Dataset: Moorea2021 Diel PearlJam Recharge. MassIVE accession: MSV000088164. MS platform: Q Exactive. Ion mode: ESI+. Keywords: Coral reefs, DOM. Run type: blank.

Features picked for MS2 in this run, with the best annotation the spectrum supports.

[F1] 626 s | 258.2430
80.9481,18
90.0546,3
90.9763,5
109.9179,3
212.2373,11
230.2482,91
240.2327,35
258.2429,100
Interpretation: Ion C15H32NO2+, likely [M+H]+ of C15H31NO2; structure open. (p = 0.93).
Annotated peaks: 258.2429 C15H32NO2+ (precursor) | 240.2327 C15H30NO+ (loss of H2O) | 230.2482 C14H32NO+ (loss of CO) | 212.2373 C14H30N+ (loss of CH2O2)

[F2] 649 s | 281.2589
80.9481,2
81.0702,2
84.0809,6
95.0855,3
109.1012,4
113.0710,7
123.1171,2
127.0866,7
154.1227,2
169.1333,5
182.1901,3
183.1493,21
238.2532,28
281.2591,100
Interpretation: Composition C17H33N2O+; not identified further. (p = 0.97).
Annotated peaks: 281.2591 C17H33N2O+ (precursor) | 238.2532 C16H32N+ (loss of HNCO) | 183.1493 C10H19N2O+ (loss of C7H14) | 182.1901 C12H24N+ (loss of C5H9NO) | 169.1333 C9H17N2O+ | 154.1227 C9H16NO+ | 127.0866 C6H11N2O+ | 123.1171 C9H15+ | 113.0710 C5H9N2O+ | 109.1012 C8H13+ | 95.0855 C7H11+ | 84.0809 C5H10N+ | 81.0702 C6H9+

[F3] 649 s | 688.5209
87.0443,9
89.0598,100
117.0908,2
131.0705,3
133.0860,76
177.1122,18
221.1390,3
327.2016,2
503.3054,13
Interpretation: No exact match. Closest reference: Polidocanol, CCCCCCCCCCCCOCCOCCOCCOCCOCCOCCOCCOCCOCCO ([M+NH4]+ 600.4681), shifted by +88.0524 (+C4H8O2). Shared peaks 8, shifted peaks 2. That gives C34H70O12 ([M+NH4]+). Treat the relationship as a lead only.
Annotated peaks: 503.3054 C22H47O12+ | 327.2016 C14H31O8+ | 221.1390 C10H21O5+ | 177.1122 C8H17O4+ | 133.0860 C6H13O3+ | 131.0705 C6H11O3+ | 117.0908 C6H13O2+ | 89.0598 C4H9O2+ | 87.0443 C4H7O2+

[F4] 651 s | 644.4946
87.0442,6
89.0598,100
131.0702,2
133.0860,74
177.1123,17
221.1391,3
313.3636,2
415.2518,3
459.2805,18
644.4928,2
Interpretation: Ion C32H70NO11+, likely [M+NH4]+ of C32H66O11; structure open. (p = 0.90).
Chance of each structure for C32H66O11 [M+NH4]+: CCCCCCCCCCCCOCCOCCOCCOCCOCCOCCOCCOCCOCCOCCO, p=0.37 | CC(C)CC(C)CC(CC(C)C)OCCOCCOCCOCCOCCOCCOCCOCCOCCOCCO, p=0.06 | CCCCCCCCCCC(C)OCCOCCOCCOCCOCCOCCOCCOCCOCCOCCO (in silico), p=0.04 | something else, p=0.53
Annotated peaks: 644.4928 C32H70NO11+ (precursor) | 459.2805 C20H43O11+ | 177.1123 C8H17O4+ | 133.0860 C6H13O3+ | 89.0598 C4H9O2+ | 87.0442 C4H7O2+

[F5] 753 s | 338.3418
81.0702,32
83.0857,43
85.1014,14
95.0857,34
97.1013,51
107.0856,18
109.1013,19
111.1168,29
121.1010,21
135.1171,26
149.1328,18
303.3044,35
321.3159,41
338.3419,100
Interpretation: Ion C22H44NO+, likely [M+H]+ of C22H43NO; structure open. (p = 0.95).
Annotated peaks: 338.3419 C22H44NO+ (precursor) | 321.3159 C22H41O+ (loss of NH3) | 303.3044 C22H39+ (loss of H2O + NH3) | 149.1328 C11H17+ | 135.1171 C10H15+ | 121.1010 C9H13+ | 111.1168 C8H15+ | 109.1013 C8H13+ | 107.0856 C8H11+ | 97.1013 C7H13+ | 95.0857 C7H11+ | 85.1014 C6H13+ | 83.0857 C6H11+ | 81.0702 C6H9+
